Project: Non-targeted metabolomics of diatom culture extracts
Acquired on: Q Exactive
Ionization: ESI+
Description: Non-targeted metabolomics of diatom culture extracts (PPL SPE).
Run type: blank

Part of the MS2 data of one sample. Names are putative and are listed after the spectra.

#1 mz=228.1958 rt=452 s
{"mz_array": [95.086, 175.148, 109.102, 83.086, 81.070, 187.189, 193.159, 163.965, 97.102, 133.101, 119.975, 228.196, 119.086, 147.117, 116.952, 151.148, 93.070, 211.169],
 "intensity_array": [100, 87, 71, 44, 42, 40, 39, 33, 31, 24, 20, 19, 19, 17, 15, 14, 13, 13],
 "ion": ["C7H11+ (loss of C6H15NO2)", "C13H19+ (loss of 2 H2O + NH3)", "C8H13+ (loss of C5H13NO2)", "C6H11+ (loss of C7H15NO2)", "C6H9+ (loss of C7H17NO2)", "", "C13H21O+ (loss of H2O + NH3)", "", "C7H13+ (loss of C6H13NO2)", "C10H13+ (loss of C3H13NO2)", "", "precursor", "C9H11+ (loss of C4H15NO2)", "C11H15+ (loss of C2H11NO2)", "", "C11H19+ (loss of C2H7NO2)", "C7H9+ (loss of C6H17NO2)", "C13H23O2+ (loss of NH3)"]}
#2 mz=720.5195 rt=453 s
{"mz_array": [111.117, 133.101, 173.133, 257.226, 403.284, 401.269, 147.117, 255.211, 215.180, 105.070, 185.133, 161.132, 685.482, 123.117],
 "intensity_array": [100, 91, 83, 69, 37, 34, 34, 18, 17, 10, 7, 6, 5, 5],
 "ion": ["C8H15+", "C10H13+", "C13H17+", "C19H29+", "C25H39O4+", "C25H37O4+", "C11H15+", "C19H27+", "C16H23+", "C8H9+", "C14H17+", "C12H17+", "C45H65O5+ (loss of H2O + NH3)", "C9H15+"]}
#3 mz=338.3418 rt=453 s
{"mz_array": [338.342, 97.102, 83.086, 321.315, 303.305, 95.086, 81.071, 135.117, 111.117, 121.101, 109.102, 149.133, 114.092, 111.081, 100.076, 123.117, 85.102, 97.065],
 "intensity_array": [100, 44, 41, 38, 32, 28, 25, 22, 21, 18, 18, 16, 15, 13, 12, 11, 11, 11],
 "ion": ["precursor", "C7H13+", "C6H11+", "C22H41O+ (loss of NH3)", "C22H39+ (loss of H2O + NH3)", "C7H11+", "C6H9+", "C10H15+", "C8H15+", "C9H13+", "C8H13+", "C11H17+ (loss of C11H27NO)", "C6H12NO+", "C7H11O+", "C5H10NO+", "C9H15+", "C6H13+", "C6H9O+"]}
#4 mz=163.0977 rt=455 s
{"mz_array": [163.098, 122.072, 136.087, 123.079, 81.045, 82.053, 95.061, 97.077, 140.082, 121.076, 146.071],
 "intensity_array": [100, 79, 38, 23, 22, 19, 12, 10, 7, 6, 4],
 "ion": ["precursor", "C6H8N3+ (loss of C2H3N)", "C7H10N3+ (loss of HCN)", "C6H9N3+•", "C4H5N2+ (loss of C4H6N2)", "", "C5H7N2+ (loss of C3H4N2)", "C5H9N2+ (loss of C3H2N2)", "", "C7H9N2+ (loss of CH2N2)", "C8H8N3+ (loss of NH3)"]}
#5 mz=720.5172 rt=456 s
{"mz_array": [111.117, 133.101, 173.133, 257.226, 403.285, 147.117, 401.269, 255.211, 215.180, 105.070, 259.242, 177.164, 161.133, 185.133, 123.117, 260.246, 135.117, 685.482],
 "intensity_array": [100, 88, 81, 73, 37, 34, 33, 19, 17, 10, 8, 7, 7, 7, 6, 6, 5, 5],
 "ion": ["C8H15+", "C10H13+", "C13H17+", "C19H29+", "C25H39O4+", "C11H15+", "C25H37O4+", "C19H27+", "C16H23+", "C8H9+", "C19H31+", "C13H21+", "C12H17+", "C14H17+", "C9H15+", "", "C10H15+", "C45H65O5+ (loss of H2O + NH3)"]}
#6 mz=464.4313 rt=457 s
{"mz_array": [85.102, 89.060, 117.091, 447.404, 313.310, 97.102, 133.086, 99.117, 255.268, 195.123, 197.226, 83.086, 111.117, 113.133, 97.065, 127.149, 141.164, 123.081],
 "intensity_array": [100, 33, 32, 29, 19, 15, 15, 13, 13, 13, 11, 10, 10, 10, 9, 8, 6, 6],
 "ion": ["C6H13+", "", "C6H13O2+", "C26H55O5+ (loss of NH3)", "", "C7H13+", "", "C7H15+", "C17H35O+", "C8H19O5+", "C14H29+", "C6H11+", "C8H15+", "C8H17+", "C6H9O+", "C9H19+", "C10H21+", "C8H11O+"]}
#7 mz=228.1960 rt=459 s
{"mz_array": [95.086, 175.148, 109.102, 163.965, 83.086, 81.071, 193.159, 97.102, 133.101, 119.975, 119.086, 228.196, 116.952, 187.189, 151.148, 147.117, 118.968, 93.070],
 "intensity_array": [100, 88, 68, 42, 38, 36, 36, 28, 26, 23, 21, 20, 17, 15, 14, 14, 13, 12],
 "ion": ["C7H11+ (loss of C6H15NO2)", "C13H19+ (loss of 2 H2O + NH3)", "C8H13+ (loss of C5H13NO2)", "", "C6H11+ (loss of C7H15NO2)", "C6H9+ (loss of C7H17NO2)", "C13H21O+ (loss of H2O + NH3)", "C7H13+ (loss of C6H13NO2)", "C10H13+ (loss of C3H13NO2)", "", "C9H11+ (loss of C4H15NO2)", "precursor", "", "", "C11H19+ (loss of C2H7NO2)", "C11H15+ (loss of C2H11NO2)", "", "C7H9+ (loss of C6H17NO2)"]}
#8 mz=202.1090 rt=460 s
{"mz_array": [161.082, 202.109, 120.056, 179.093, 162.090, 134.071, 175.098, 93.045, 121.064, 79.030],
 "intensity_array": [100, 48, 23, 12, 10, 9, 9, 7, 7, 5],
 "ion": ["C8H9N4+ (loss of C2H3N)", "precursor", "C6H6N3+ (loss of C4H6N2)", "", "", "C7H8N3+ (loss of C3H4N2)", "C9H11N4+ (loss of HCN)", "C5H5N2+ (loss of C5H7N3)", "", "C4H3N2+ (loss of C6H9N3)"]}
#9 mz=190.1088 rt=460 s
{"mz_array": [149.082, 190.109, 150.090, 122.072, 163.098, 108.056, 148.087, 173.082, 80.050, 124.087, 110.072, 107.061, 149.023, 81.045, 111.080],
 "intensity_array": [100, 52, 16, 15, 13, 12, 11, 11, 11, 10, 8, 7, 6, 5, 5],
 "ion": ["C7H9N4+ (loss of C2H3N)", "precursor", "C7H10N4+•", "C6H8N3+ (loss of C3H4N2)", "C8H11N4+ (loss of HCN)", "C5H6N3+ (loss of C4H6N2)", "C8H10N3+ (loss of CH2N2)", "C9H9N4+ (loss of NH3)", "C5H6N+ (loss of C4H6N4)", "C6H10N3+ (loss of C3H2N2)", "C5H8N3+ (loss of C4H4N2)", "C6H7N2+ (loss of C3H5N3)", "", "C4H5N2+ (loss of C5H7N3)", ""]}
#10 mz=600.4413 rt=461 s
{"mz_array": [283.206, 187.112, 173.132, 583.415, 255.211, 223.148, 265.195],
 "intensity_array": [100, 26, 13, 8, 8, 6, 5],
 "ion": ["C20H27O+", "C13H15O+", "C13H17+", "C40H55O3+ (loss of NH3)", "C19H27+", "C17H19+", "C20H25+"]}
#11 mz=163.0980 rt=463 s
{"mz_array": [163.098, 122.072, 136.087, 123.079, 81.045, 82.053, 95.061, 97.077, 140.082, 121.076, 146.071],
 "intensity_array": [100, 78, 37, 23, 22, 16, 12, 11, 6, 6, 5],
 "ion": ["precursor", "C6H8N3+ (loss of C2H3N)", "C7H10N3+ (loss of HCN)", "C6H9N3+•", "C4H5N2+ (loss of C4H6N2)", "", "C5H7N2+ (loss of C3H4N2)", "C5H9N2+ (loss of C3H2N2)", "", "C7H9N2+ (loss of CH2N2)", "C8H8N3+ (loss of NH3)"]}
#12 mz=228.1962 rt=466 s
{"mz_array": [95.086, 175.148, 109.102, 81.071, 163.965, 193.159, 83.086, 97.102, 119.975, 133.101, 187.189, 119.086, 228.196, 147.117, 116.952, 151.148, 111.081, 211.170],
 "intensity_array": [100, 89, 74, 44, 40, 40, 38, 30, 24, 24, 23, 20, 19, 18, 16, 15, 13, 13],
 "ion": ["C7H11+ (loss of C6H15NO2)", "C13H19+ (loss of 2 H2O + NH3)", "C8H13+ (loss of C5H13NO2)", "C6H9+ (loss of C7H17NO2)", "", "C13H21O+ (loss of H2O + NH3)", "C6H11+ (loss of C7H15NO2)", "C7H13+ (loss of C6H13NO2)", "", "C10H13+ (loss of C3H13NO2)", "", "C9H11+ (loss of C4H15NO2)", "precursor", "C11H15+ (loss of C2H11NO2)", "", "C11H19+ (loss of C2H7NO2)", "C7H11O+ (loss of C6H15NO)", "C13H23O2+ (loss of NH3)"]}

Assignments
1 (228.1958): The ion is C13H26NO2+. Likely class: Fatty Acyls.
2 (720.5195): C45H70NO6+; most likely C45H66O6 as [M+NH4]+. No structure assigned. Likely class: Prenol lipids. Confidence 0.98.
Ranked candidates for C45H66O6 [M+NH4]+: CC(C)C1=CCC2C(=C1)CCC1C(C)(C(=O)OCC(CO)(CO)COC(=O)C3(C)CCCC4(C)c5ccc(C(C)C)cc5CCC34)CCCC21C (in silico): 10% | something else: 90%
3 (338.3418): C22H44NO+; most likely C22H43NO as [M+H]+. No structure assigned.
4 (163.0977): The ion is C8H11N4+.
5 (720.5172): C45H70NO6+; most likely C45H66O6 as [M+NH4]+. No structure assigned. Confidence 0.98.
Ranked candidates for C45H66O6 [M+NH4]+: CC(C)C1=CCC2C(=C1)CCC1C(C)(C(=O)OCC(CO)(CO)COC(=O)C3(C)CCCC4(C)c5ccc(C(C)C)cc5CCC34)CCCC21C (in silico): 10% | something else: 90%
6 (464.4313): C26H58NO5+; most likely C26H54O5 as [M+NH4]+. No structure assigned. Confidence 0.95.
Ranked candidates for C26H54O5 [M+NH4]+: CCCCCCCCCCCCCCOCC(C)OCC(C)OCC(C)OCC(C)O (in silico): 19% | something else: 81%
7 (228.1960): The ion is C13H26NO2+.
8 (202.1090): The ion is C10H12N5+. Confidence 0.99.
9 (190.1088): The ion is C9H12N5+. Confidence 0.99.
10 (600.4413): C40H58NO3+; most likely C40H54O3 as [M+NH4]+. No structure assigned. Likely class: Prenol lipids. Confidence 0.96.
11 (163.0980): The ion is C8H11N4+.
12 (228.1962): The ion is C13H26NO2+. Likely class: Fatty Acyls.
